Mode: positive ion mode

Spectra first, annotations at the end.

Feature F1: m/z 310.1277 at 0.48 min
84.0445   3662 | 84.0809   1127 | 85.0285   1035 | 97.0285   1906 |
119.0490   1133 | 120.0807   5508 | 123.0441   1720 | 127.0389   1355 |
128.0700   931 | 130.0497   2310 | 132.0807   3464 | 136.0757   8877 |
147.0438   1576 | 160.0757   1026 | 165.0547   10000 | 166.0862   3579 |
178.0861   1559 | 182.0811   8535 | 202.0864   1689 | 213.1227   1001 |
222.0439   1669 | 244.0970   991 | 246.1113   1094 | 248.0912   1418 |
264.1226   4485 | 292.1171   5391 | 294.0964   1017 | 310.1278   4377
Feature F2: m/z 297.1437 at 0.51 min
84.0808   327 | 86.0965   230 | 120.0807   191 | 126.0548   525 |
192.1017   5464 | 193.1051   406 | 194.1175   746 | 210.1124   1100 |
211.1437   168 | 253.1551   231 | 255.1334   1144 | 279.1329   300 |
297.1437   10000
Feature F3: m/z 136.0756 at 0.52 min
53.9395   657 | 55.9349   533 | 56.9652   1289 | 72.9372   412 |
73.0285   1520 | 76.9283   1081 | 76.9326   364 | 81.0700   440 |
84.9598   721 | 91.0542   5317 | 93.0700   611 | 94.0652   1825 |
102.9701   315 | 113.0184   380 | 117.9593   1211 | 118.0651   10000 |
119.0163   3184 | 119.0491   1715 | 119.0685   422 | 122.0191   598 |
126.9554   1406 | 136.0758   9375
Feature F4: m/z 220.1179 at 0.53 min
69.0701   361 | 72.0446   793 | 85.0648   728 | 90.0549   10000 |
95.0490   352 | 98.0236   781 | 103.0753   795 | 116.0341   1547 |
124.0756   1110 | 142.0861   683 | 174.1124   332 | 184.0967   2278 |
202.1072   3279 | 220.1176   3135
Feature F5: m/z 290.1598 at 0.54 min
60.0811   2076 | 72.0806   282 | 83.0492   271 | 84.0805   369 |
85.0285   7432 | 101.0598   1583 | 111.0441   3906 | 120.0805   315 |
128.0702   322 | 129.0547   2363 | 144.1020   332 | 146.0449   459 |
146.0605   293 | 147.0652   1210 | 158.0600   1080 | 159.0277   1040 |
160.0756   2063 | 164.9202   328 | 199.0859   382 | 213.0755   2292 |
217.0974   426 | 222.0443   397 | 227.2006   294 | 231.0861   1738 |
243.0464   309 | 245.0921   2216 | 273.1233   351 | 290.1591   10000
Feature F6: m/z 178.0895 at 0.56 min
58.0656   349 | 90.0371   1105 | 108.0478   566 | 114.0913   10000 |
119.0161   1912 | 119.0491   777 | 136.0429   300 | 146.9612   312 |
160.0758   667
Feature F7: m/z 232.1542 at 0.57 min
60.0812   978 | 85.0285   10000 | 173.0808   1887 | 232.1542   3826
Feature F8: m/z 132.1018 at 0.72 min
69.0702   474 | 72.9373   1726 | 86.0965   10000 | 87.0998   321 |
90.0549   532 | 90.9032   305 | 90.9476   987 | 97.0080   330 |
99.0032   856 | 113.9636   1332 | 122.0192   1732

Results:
F1 (310.1277): The ion is C15H20NO6+.
Peak formulas, by exact mass: m/z 84.0445 C4H6NO+; m/z 84.0809 C5H10N+; m/z 85.0285 C4H5O2+; m/z 97.0285 C5H5O2+; m/z 119.0490 C8H7O+; m/z 120.0807 C8H10N+; m/z 123.0441 C7H7O2+; m/z 127.0389 C6H7O3+; m/z 128.0700 C6H10NO2+; m/z 130.0497 C5H8NO3+; m/z 132.0807 C9H10N+; m/z 136.0757 C8H10NO+; m/z 147.0438 C9H7O2+; m/z 160.0757 C10H10NO+; m/z 165.0547 C9H9O3+; m/z 166.0862 C9H12NO2+; m/z 178.0861 C10H12NO2+; m/z 182.0811 C9H12NO3+; m/z 202.0864 C12H12NO2+; m/z 244.0970 C14H14NO3+ loss of CH6O3; m/z 248.0912 C13H14NO4+ loss of C2H6O2; m/z 264.1226 C14H18NO4+ loss of CH2O2; m/z 292.1171 C15H18NO5+ loss of H2O; m/z 294.0964 C14H16NO6+ loss of CH4; m/z 310.1278 C15H20NO6+ (precursor)
F2 (297.1437): Likely formula C14H20N2O5 ([M+H]+, ion C14H21N2O5+). Likely class: Carboxylic acids and derivatives.
Peak formulas, by exact mass: m/z 84.0808 C5H10N+; m/z 86.0965 C5H12N+; m/z 126.0548 C6H8NO2+; m/z 192.1017 C11H14NO2+; m/z 194.1175 C11H16NO2+; m/z 210.1124 C11H16NO3+ loss of C3H5NO2; m/z 253.1551 C13H21N2O3+ loss of CO2; m/z 255.1334 C12H19N2O4+ loss of C2H2O; m/z 279.1329 C14H19N2O4+ loss of H2O; m/z 297.1437 C14H21N2O5+ (precursor)
Possible structures for C14H20N2O5 [M+H]+ (probability): CC(=O)NC(CCCCn1cc(O)c(=O)cc1C)C(=O)O (in silico): 10%; CC(=O)NC(CCCCn1ccc(=O)c(O)c1C)C(=O)O (in silico): 5%; CC(=O)NC(CCCCNCC(=O)c1ccco1)C(=O)O (in silico): 3%; none of these: 82%
F3 (136.0756): The ion is C8H10NO+. May be an in-source fragment.
Peak formulas, by exact mass: m/z 81.0700 C6H9+ loss of C2HNO; m/z 91.0542 C7H7+ loss of CH3NO; m/z 93.0700 C7H9+ loss of HNCO; m/z 94.0652 C6H8N+ loss of C2H2O; m/z 118.0651 C8H8N+ loss of H2O; m/z 119.0491 C8H7O+ loss of NH3; m/z 136.0758 C8H10NO+ (precursor)
F4 (220.1179): [M+H]+ of pantothenic acid (C9H17NO5); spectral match. CC(C)(CO)C(O)C(=O)NCCC(=O)O.
Peak formulas, by exact mass: m/z 69.0701 C5H9+; m/z 72.0446 C3H6NO+; m/z 85.0648 C5H9O+; m/z 90.0549 C3H8NO2+; m/z 95.0490 C6H7O+; m/z 98.0236 C4H4NO2+; m/z 103.0753 C5H11O2+ (*C(O)C(C)(C)CO); m/z 116.0341 C4H6NO3+ (*C(=O)NCCC(=O)O); m/z 124.0756 C7H10NO+ loss of C2H8O4; m/z 142.0861 C7H12NO2+ loss of C2H6O3; m/z 174.1124 C8H16NO3+ loss of CH2O2; m/z 184.0967 C9H14NO3+ loss of 2 H2O; m/z 202.1072 C9H16NO4+ loss of H2O; m/z 220.1176 C9H18NO5+ (precursor)
F5 (290.1598): CAR 6:1;O2, C13H23NO6, [M+H]+; acylcarnitine by its class-specific fragments.
Peak formulas, by exact mass: m/z 60.0811 C3H10N+; m/z 84.0805 C5H10N+; m/z 85.0285 C4H5O2+; m/z 101.0598 C5H9O2+; m/z 111.0441 C6H7O2+; m/z 120.0805 C8H10N+; m/z 128.0702 C6H10NO2+; m/z 129.0547 C6H9O3+; m/z 144.1020 C7H14NO2+; m/z 146.0449 C5H8NO4+; m/z 147.0652 C6H11O4+; m/z 158.0600 C10H8NO+; m/z 160.0756 C10H10NO+; m/z 213.0755 C10H13O5+ loss of C3H11NO; m/z 231.0861 C10H15O6+ loss of C3H9N; m/z 290.1591 C13H24NO6+ (precursor)
F6 (178.0895): Ion formula probably C7H16NO2S+.
Peak formulas, by exact mass: m/z 90.0371 C3H8NS+ loss of C4H8O2; m/z 108.0478 C3H10NOS+ loss of C4H6O; m/z 114.0913 C6H12NO+ loss of CH4OS; m/z 119.0161 C4H7O2S+ loss of C3H9N
F7 (232.1542): Fragments are those of a acylcarnitine. Mass fits CAR 4:0, C11H21NO4, as [M+H]+. Branching and the place of the chain on the backbone are not determined.
Peak formulas, by exact mass: m/z 60.0812 C3H10N+; m/z 85.0285 C4H5O2+; m/z 173.0808 C8H13O4+ loss of C3H9N; m/z 232.1542 C11H22NO4+ (precursor)
F8 (132.1018): Likely formula C6H13NO2 ([M+H]+, ion C6H14NO2+).
Peak formulas, by exact mass: m/z 69.0702 C5H9+ loss of CH5NO2; m/z 86.0965 C5H12N+ loss of CH2O2; m/z 90.0549 C3H8NO2+ loss of C3H6
Possible structures for C6H13NO2 [M+H]+ (probability): Leucine, CC(C)CC(N)C(=O)O: 29%; Isoleucine, CCC(C)C(N)C(=O)O: 12%; Norleucine, CCCCC(N)C(=O)O: 5%; none of these: 54%
